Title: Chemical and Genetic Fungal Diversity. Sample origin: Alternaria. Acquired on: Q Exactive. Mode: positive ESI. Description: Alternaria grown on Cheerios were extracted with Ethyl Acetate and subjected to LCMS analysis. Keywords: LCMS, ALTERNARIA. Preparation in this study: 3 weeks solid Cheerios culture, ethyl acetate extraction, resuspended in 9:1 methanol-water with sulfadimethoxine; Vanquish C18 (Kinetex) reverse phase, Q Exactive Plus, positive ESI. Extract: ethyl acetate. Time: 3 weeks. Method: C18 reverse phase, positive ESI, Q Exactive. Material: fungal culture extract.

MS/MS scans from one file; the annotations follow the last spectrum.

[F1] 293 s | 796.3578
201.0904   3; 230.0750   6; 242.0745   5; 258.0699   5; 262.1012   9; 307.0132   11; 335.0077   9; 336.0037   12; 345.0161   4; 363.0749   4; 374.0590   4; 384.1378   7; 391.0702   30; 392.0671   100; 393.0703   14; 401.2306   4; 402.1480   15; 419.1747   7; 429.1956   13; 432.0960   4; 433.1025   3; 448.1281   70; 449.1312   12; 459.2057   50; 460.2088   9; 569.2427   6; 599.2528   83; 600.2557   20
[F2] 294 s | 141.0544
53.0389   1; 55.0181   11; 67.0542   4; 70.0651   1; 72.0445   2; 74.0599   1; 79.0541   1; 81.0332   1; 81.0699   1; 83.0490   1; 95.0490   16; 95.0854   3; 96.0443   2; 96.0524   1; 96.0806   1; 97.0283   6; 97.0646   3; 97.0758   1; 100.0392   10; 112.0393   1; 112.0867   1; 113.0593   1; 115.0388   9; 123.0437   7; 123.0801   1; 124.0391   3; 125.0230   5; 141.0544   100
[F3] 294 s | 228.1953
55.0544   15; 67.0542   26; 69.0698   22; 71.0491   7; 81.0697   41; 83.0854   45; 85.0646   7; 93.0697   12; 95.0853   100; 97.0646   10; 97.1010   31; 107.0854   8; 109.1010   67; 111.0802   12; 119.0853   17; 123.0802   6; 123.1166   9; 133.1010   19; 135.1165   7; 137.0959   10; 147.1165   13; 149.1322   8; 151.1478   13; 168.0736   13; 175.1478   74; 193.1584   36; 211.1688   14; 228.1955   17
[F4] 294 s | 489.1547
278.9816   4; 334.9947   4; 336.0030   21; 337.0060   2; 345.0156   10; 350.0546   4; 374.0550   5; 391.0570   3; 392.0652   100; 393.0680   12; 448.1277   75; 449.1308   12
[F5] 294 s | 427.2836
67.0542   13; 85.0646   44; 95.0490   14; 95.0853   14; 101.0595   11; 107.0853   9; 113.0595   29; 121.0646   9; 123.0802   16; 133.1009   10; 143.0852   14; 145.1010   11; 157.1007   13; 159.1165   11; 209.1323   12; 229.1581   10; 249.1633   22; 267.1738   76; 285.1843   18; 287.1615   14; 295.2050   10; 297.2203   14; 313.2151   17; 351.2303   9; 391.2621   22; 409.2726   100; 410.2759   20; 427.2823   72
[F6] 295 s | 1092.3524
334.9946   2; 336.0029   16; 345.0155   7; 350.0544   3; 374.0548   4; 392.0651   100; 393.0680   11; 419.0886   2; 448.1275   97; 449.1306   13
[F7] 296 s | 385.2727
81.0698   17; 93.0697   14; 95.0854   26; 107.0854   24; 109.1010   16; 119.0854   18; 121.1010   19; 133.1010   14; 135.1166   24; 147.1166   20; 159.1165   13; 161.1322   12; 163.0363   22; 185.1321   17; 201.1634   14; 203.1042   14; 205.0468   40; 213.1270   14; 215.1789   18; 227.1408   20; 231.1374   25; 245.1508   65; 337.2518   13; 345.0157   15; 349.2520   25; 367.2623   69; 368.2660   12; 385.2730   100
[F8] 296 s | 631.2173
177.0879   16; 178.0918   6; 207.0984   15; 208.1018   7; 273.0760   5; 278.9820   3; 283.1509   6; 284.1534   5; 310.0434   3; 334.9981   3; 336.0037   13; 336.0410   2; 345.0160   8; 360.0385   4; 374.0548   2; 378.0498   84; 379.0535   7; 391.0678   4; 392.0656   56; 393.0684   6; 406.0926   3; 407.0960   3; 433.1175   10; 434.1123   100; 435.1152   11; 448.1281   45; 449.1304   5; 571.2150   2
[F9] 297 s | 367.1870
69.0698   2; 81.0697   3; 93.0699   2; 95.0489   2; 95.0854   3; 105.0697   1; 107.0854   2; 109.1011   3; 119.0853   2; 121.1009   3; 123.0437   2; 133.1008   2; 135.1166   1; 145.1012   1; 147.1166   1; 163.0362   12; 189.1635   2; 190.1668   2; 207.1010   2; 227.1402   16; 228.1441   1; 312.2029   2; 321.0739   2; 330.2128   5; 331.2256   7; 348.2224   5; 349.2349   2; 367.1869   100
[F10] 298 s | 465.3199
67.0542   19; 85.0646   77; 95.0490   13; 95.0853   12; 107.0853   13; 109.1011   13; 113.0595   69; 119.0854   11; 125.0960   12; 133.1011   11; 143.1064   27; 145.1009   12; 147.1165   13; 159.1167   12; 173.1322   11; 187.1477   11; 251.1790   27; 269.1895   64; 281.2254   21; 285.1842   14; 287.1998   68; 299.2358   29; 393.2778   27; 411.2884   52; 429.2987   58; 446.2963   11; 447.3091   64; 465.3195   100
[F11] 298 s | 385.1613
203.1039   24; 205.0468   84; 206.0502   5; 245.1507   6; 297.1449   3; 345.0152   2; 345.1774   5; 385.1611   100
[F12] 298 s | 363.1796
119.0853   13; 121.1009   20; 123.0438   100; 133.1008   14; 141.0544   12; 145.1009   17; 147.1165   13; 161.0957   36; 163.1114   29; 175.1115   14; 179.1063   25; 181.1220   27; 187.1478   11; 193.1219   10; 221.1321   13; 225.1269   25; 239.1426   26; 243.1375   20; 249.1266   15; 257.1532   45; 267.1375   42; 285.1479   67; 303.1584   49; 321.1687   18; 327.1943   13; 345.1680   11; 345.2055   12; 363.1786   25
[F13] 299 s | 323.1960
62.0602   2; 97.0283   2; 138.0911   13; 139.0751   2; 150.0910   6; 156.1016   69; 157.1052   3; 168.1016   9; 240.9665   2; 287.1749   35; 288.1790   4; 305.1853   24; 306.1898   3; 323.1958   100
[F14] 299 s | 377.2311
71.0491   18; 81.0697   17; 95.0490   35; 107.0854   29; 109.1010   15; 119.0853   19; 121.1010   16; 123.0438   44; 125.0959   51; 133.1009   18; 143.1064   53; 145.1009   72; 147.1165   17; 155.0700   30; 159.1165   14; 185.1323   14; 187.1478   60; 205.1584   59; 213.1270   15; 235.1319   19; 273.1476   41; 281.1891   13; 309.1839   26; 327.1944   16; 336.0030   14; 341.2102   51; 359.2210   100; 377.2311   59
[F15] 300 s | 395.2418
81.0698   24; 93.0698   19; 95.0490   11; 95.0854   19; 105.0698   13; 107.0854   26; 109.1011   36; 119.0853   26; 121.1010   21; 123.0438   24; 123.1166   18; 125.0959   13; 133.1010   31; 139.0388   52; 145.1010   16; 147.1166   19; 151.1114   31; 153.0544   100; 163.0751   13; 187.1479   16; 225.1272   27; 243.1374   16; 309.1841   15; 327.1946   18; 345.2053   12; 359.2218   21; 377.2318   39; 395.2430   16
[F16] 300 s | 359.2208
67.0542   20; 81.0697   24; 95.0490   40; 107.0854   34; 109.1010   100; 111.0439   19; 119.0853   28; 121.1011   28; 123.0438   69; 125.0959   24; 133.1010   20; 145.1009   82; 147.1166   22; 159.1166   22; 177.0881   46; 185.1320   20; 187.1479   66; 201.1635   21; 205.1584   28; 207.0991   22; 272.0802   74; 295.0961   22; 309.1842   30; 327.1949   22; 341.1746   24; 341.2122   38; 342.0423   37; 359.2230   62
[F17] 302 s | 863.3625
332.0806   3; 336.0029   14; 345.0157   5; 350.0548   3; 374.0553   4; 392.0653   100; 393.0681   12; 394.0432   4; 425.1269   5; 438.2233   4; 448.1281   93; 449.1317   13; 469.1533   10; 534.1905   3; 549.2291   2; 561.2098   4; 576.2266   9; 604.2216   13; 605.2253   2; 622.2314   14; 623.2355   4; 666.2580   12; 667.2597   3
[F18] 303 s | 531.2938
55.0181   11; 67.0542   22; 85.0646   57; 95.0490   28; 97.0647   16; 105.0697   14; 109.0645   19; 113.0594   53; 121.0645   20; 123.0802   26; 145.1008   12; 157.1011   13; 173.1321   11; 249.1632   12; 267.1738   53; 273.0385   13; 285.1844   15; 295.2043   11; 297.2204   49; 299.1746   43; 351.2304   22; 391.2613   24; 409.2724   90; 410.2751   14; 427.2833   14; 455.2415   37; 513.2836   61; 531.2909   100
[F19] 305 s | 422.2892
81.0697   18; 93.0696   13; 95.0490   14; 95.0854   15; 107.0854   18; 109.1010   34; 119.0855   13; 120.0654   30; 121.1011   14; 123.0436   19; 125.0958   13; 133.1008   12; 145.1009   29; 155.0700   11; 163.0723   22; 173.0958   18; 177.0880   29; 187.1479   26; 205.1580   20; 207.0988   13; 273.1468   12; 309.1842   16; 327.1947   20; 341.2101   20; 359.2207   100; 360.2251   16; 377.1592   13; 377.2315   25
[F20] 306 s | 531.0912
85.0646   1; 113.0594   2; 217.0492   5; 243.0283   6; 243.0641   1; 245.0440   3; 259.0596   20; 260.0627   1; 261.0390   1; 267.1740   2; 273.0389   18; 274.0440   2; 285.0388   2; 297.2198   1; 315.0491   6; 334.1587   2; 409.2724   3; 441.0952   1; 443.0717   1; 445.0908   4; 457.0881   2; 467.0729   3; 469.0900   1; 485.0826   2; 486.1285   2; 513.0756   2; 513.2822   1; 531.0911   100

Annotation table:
F1 (796.3578): No confident match or formula.
F2 (141.0544): Likely formula C7H8O3 ([M+H]+, ion C7H9O3+). Estimated probability 0.92.
Peaks:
- 141.0544: C7H9O3+ precursor
- 125.0230: C6H5O3+ loss of CH4
- 123.0437: C7H7O2+ loss of H2O
- 115.0388: C5H7O3+ loss of C2H2
- 113.0593: C6H9O2+ loss of CO
- 97.0646: C6H9O+ loss of CO2
- 97.0283: C5H5O2+ loss of C2H4O
- 95.0490: C6H7O+ loss of CH2O2
- 83.0490: C5H7O+ loss of C2H2O2
- 81.0332: C5H5O+ loss of C2H4O2
- 79.0541: C6H7+ loss of CH2O3
- 67.0542: C5H7+ loss of C2H2O3
- 55.0181: C3H3O+ loss of C4H6O2
- 53.0389: C4H5+ loss of C3H4O3
F3 (228.1953): The ion is C13H26NO2+. Likely class: Fatty Acyls.
Peaks:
- 228.1955: C13H26NO2+ precursor
- 211.1688: C13H23O2+ loss of NH3
- 193.1584: C13H21O+ loss of H2O + NH3
- 175.1478: C13H19+ loss of 2 H2O + NH3
- 151.1478: C11H19+ loss of C2H7NO2
- 149.1322: C11H17+ loss of C2H9NO2
- 147.1165: C11H15+ loss of C2H11NO2
- 135.1165: C10H15+ loss of C3H11NO2
- 133.1010: C10H13+ loss of C3H13NO2
- 123.1166: C9H15+ loss of C4H11NO2
- 123.0802: C8H11O+ loss of C5H15NO
- 119.0853: C9H11+ loss of C4H15NO2
- 111.0802: C7H11O+ loss of C6H15NO
- 109.1010: C8H13+ loss of C5H13NO2
- 107.0854: C8H11+ loss of C5H15NO2
- 97.1010: C7H13+ loss of C6H13NO2
- 97.0646: C6H9O+ loss of C7H17NO
- 95.0853: C7H11+ loss of C6H15NO2
- 93.0697: C7H9+ loss of C6H17NO2
- 85.0646: C5H9O+ loss of C8H17NO
- 83.0854: C6H11+ loss of C7H15NO2
- 81.0697: C6H9+ loss of C7H17NO2
- 71.0491: C4H7O+ loss of C9H19NO
- 69.0698: C5H9+ loss of C8H17NO2
- 67.0542: C5H7+ loss of C8H19NO2
- 55.0544: C4H7+ loss of C9H19NO2
F4 (489.1547): Not annotated.
F5 (427.2836): The ion is C27H39O4+. Estimated probability 1.00.
Peaks:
- 427.2823: C27H39O4+ precursor
- 409.2726: C27H37O3+ loss of H2O
- 391.2621: C27H35O2+ loss of 2 H2O
- 351.2303: C24H31O2+ loss of C3H8O2
- 313.2151: C21H29O2+ loss of C6H10O2
- 297.2203: C21H29O+ loss of C6H10O3
- 295.2050: C21H27O+ loss of C6H12O3
- 285.1843: C19H25O2+ loss of C8H14O2
- 267.1738: C19H23O+ loss of C8H16O3
- 249.1633: C19H21+ loss of C8H18O4
- 229.1581: C16H21O+ loss of C11H18O3
- 209.1323: C16H17+
- 159.1165: C12H15+
- 157.1007: C12H13+
- 145.1010: C11H13+
- 143.0852: C11H11+
- 133.1009: C10H13+
- 123.0802: C8H11O+
- 121.0646: C8H9O+
- 113.0595: C6H9O2+
- 107.0853: C8H11+
- 101.0595: C5H9O2+
- 95.0853: C7H11+
- 95.0490: C6H7O+
- 85.0646: C5H9O+
- 67.0542: C5H7+
F6 (1092.3524): No annotation.
F7 (385.2727): The ion is C25H37O3+. Estimated probability 0.99.
Peaks:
- 385.2730: C25H37O3+ precursor
- 367.2623: C25H35O2+ loss of H2O
- 349.2520: C25H33O+ loss of 2 H2O
- 337.2518: C24H33O+ loss of CH4O2
- 231.1374: C15H19O2+ loss of C10H18O
- 215.1789: C16H23+ loss of C9H14O3
- 213.1270: C15H17O+ loss of C10H20O2
- 201.1634: C15H21+ loss of C10H16O3
- 185.1321: C14H17+
- 161.1322: C12H17+
- 159.1165: C12H15+
- 147.1166: C11H15+
- 135.1166: C10H15+
- 133.1010: C10H13+
- 121.1010: C9H13+
- 119.0854: C9H11+
- 109.1010: C8H13+
- 107.0854: C8H11+
- 95.0854: C7H11+
- 93.0697: C7H9+
- 81.0698: C6H9+
Structure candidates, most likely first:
- 0.30 terpestacin, CC1=CCC2(C)C(=O)C(O)=C(C(C)CO)C2CC=C(C)C(O)CCC(C)=CCC1 as [M+H-H2O]+
- 0.06 Saponaroxin A, CC1=CCC2(C)C(=O)C3=C(C(C)CO3)C2CC=C(C)C(O)CCC(C)=CCC1 as [M+H]+
- 0.64 none of these
F8 (631.2173): No confident match or formula.
F9 (367.1870): Likely formula C21H28O4 ([M+Na]+, ion C21H28NaO4+). Estimated probability 0.97.
Peaks:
- 367.1869: C21H28NaO4+ precursor
- 227.1402: C14H20NaO+ loss of C7H8O3
- 207.1010: C12H15O3+ loss of C9H13NaO
- 189.1635: C14H21+ loss of C7H7NaO4
- 163.0362: C7H8NaO3+
- 147.1166: C11H15+
- 145.1012: C11H13+
- 135.1166: C10H15+
- 133.1008: C10H13+
- 123.0437: C7H7O2+
- 121.1009: C9H13+
- 119.0853: C9H11+
- 109.1011: C8H13+
- 107.0854: C8H11+
- 105.0697: C8H9+
- 95.0854: C7H11+
- 95.0489: C6H7O+
- 93.0699: C7H9+
- 81.0697: C6H9+
- 69.0698: C5H9+
Structure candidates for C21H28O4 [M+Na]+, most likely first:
- 0.06 CC1CC(=O)C2=C(O1)OC1(C)CCC3C(C)(C)C=CC(=O)C3(C)C1C2
- 0.04 CC1CC2=C(CC3C(C)(CCC4C(C)(C)C=CC(=O)C43C)O2)C(=O)O1
- 0.03 CC(C=O)=CCCC(C)C1=CCC2(C)OC3=C(CC12)C(=O)CCC3O
- 0.87 none of these
F10 (465.3199): The ion is C27H45O6+.
Peaks:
- 465.3195: C27H45O6+ precursor
- 447.3091: C27H43O5+ loss of H2O
- 429.2987: C27H41O4+ loss of 2 H2O
- 411.2884: C27H39O3+ loss of 3 H2O
- 393.2778: C27H37O2+ loss of H8O4
- 299.2358: C21H31O+ loss of C6H14O5
- 287.1998: C19H27O2+ loss of C8H18O4
- 251.1790: C19H23+
- 187.1477: C14H19+
- 173.1322: C13H17+
- 159.1167: C12H15+
- 147.1165: C11H15+
- 145.1009: C11H13+
- 143.1064: C8H15O2+
- 133.1011: C10H13+
- 125.0960: C8H13O+
- 119.0854: C9H11+
- 113.0595: C6H9O2+
- 109.1011: C8H13+
- 107.0853: C8H11+
- 95.0853: C7H11+
- 95.0490: C6H7O+
- 85.0646: C5H9O+
- 67.0542: C5H7+
F11 (385.1613): Likely formula C20H26O6 ([M+Na]+, ion C20H26NaO6+).
Peaks:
- 385.1611: C20H26NaO6+ precursor
- 245.1507: C14H22NaO2+ loss of C6H4O4
- 205.0468: C9H10NaO4+ loss of C11H16O2
- 203.1039: C11H16NaO2+ loss of C9H10O4
F12 (363.1796): Likely formula C20H26O6 ([M+H]+, ion C20H27O6+).
Peaks:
- 363.1786: C20H27O6+ precursor
- 345.1680: C20H25O5+ loss of H2O
- 321.1687: C18H25O5+ loss of C2H2O
- 303.1584: C18H23O4+ loss of C2H4O2
- 285.1479: C18H21O3+ loss of C2H6O3
- 267.1375: C18H19O2+ loss of C2H8O4
- 257.1532: C17H21O2+ loss of C3H6O4
- 249.1266: C18H17O+ loss of C2H10O5
- 243.1375: C16H19O2+ loss of C4H8O4
- 239.1426: C17H19O+ loss of C3H8O5
- 225.1269: C16H17O+ loss of C4H10O5
- 221.1321: C17H17+ loss of C3H10O6
- 193.1219: C12H17O2+ loss of C8H10O4
- 187.1478: C14H19+ loss of C6H8O6
- 181.1220: C11H17O2+ loss of C9H10O4
- 179.1063: C11H15O2+ loss of C9H12O4
- 175.1115: C12H15O+ loss of C8H12O5
- 163.1114: C11H15O+
- 161.0957: C11H13O+
- 147.1165: C11H15+
- 145.1009: C11H13+
- 141.0544: C7H9O3+
- 133.1008: C10H13+
- 123.0438: C7H7O2+
- 121.1009: C9H13+
- 119.0853: C9H11+
F13 (323.1960): Tentative composition C17H27N2O4+. Estimated probability 0.82.
Peaks:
- 323.1958: C17H27N2O4+ precursor
- 305.1853: C17H25N2O3+ loss of H2O
- 287.1749: C17H23N2O2+ loss of 2 H2O
- 168.1016: C9H14NO2+ loss of C8H13NO2
- 156.1016: C8H14NO2+ loss of C9H13NO2
- 150.0910: C9H12NO+ loss of C8H15NO3
- 138.0911: C8H12NO+ loss of C9H15NO3
F14 (377.2311): The ion is C22H33O5+. Estimated probability 1.00.
Peaks:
- 377.2311: C22H33O5+ precursor
- 359.2210: C22H31O4+ loss of H2O
- 341.2102: C22H29O3+ loss of 2 H2O
- 327.1944: C21H27O3+ loss of CH6O2
- 309.1839: C21H25O2+ loss of CH8O3
- 281.1891: C20H25O+ loss of C2H8O4
- 273.1476: C17H21O3+ loss of C5H12O2
- 235.1319: C14H19O3+ loss of C8H14O2
- 213.1270: C15H17O+ loss of C7H16O4
- 205.1584: C14H21O+ loss of C8H12O4
- 187.1478: C14H19+ loss of C8H14O5
- 185.1323: C14H17+ loss of C8H16O5
- 159.1165: C12H15+
- 155.0700: C8H11O3+
- 147.1165: C11H15+
- 145.1009: C11H13+
- 143.1064: C8H15O2+
- 133.1009: C10H13+
- 125.0959: C8H13O+
- 123.0438: C7H7O2+
- 121.1010: C9H13+
- 119.0853: C9H11+
- 109.1010: C8H13+
- 107.0854: C8H11+
- 95.0490: C6H7O+
- 81.0697: C6H9+
- 71.0491: C4H7O+
F15 (395.2418): The ion is C22H35O6+.
Peaks:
- 395.2430: C22H35O6+ precursor
- 377.2318: C22H33O5+ loss of H2O
- 359.2218: C22H31O4+ loss of 2 H2O
- 345.2053: C21H29O4+ loss of CH6O2
- 327.1946: C21H27O3+ loss of CH8O3
- 309.1841: C21H25O2+ loss of CH10O4
- 187.1479: C14H19+
- 163.0751: C10H11O2+
- 153.0544: C8H9O3+
- 151.1114: C10H15O+
- 147.1166: C11H15+
- 145.1010: C11H13+
- 139.0388: C7H7O3+
- 133.1010: C10H13+
- 125.0959: C8H13O+
- 123.1166: C9H15+
- 123.0438: C7H7O2+
- 121.1010: C9H13+
- 119.0853: C9H11+
- 109.1011: C8H13+
- 107.0854: C8H11+
- 105.0698: C8H9+
- 95.0854: C7H11+
- 95.0490: C6H7O+
- 93.0698: C7H9+
- 81.0698: C6H9+
F16 (359.2208): The ion is C22H31O4+. Likely class: Prenol lipids.
Peaks:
- 359.2230: C22H31O4+ precursor
- 327.1949: C21H27O3+ loss of CH4O
- 309.1842: C21H25O2+ loss of CH6O2
- 205.1584: C14H21O+ loss of C8H10O3
- 201.1635: C15H21+ loss of C7H10O4
- 187.1479: C14H19+ loss of C8H12O4
- 185.1320: C14H17+ loss of C8H14O4
- 159.1166: C12H15+
- 147.1166: C11H15+
- 145.1009: C11H13+
- 133.1010: C10H13+
- 125.0959: C8H13O+
- 123.0438: C7H7O2+
- 121.1011: C9H13+
- 119.0853: C9H11+
- 111.0439: C6H7O2+
- 109.1010: C8H13+
- 107.0854: C8H11+
- 95.0490: C6H7O+
- 81.0697: C6H9+
- 67.0542: C5H7+
F17 (863.3625): No annotation.
F18 (531.2938): Unassigned.
F19 (422.2892): The ion is C24H40NO5+. Estimated probability 0.96.
Peaks:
- 377.2315: C22H33O5+ loss of C2H7N
- 359.2207: C22H31O4+ loss of C2H9NO
- 341.2101: C22H29O3+ loss of C2H11NO2
- 327.1947: C21H27O3+ loss of C3H13NO2
- 309.1842: C21H25O2+ loss of C3H15NO3
- 205.1580: C14H21O+
- 187.1479: C14H19+
- 173.0958: C12H13O+
- 155.0700: C8H11O3+
- 145.1009: C11H13+
- 133.1008: C10H13+
- 125.0958: C8H13O+
- 123.0436: C7H7O2+
- 121.1011: C9H13+
- 119.0855: C9H11+
- 109.1010: C8H13+
- 107.0854: C8H11+
- 95.0854: C7H11+
- 95.0490: C6H7O+
- 93.0696: C7H9+
- 81.0697: C6H9+
F20 (531.0912): Likely formula C28H18O11 ([M+H]+, ion C28H19O11+).
Peaks:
- 531.0911: C28H19O11+ precursor
- 469.0900: C27H17O8+ loss of CH2O3
- 445.0908: C25H17O8+ loss of C3H2O3
- 441.0952: C26H17O7+ loss of C2H2O4
- 315.0491: C16H11O7+
- 285.0388: C15H9O6+
- 273.0389: C14H9O6+
- 261.0390: C13H9O6+
- 259.0596: C14H11O5+
- 245.0440: C13H9O5+
- 243.0641: C14H11O4+
- 243.0283: C13H7O5+
- 217.0492: C12H9O4+
Structure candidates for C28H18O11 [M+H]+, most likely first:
- 0.22 dialtenuisol, COc1cc(O)c2c(=O)oc3c(-c4c(O)cc5c(c4O)c(=O)oc4cc(O)cc(C)c45)c(O)c(O)cc3c2c1
- 0.06 Ustilaginoidin B, Cc1cc(=O)c2c(O)c3c(O)cc(O)c(-c4c(O)cc(O)c5c(O)c6c(=O)cc(CO)oc6cc45)c3cc2o1
- 0.72 none of these
